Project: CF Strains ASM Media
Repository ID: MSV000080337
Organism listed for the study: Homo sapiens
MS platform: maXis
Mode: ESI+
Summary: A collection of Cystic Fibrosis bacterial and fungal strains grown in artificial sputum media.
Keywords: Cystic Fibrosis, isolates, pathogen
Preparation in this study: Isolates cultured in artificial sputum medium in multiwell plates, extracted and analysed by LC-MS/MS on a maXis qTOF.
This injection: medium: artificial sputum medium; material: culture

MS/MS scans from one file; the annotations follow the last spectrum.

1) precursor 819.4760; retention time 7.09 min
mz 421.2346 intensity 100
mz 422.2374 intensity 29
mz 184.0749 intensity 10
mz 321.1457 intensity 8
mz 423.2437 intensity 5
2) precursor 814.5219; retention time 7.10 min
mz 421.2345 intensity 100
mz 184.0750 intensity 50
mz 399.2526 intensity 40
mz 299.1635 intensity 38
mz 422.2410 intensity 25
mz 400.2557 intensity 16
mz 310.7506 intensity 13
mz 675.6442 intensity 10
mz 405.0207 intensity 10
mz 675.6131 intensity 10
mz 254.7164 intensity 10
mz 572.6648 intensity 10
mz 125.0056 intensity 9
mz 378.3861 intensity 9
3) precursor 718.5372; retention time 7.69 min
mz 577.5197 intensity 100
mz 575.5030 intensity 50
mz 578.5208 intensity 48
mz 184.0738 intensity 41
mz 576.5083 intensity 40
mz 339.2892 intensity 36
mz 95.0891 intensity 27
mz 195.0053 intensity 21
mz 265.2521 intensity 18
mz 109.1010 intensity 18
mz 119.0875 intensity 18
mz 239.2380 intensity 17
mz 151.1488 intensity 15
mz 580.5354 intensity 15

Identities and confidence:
1 (819.4760): Composition C36H78NaO14P2+; not identified further.
2 (814.5219): Composition C36H82NO14P2+; not identified further. Another ion of the same compound would help confirm this. (p = 0.93)
3 (718.5372): Composition C39H77NO8P+; not identified further. Class: Glycerophospholipids.
Peak formulas, by exact mass: 577.5197 C37H69O4+; 576.5083 C33H71NO4P+; 575.5030 C37H67O4+; 339.2892 C21H39O3+; 265.2521 C18H33O+; 239.2380 C16H31O+; 195.0053 C5H8O6P+; 184.0738 C5H15NO4P+; 151.1488 C11H19+; 109.1010 C8H13+
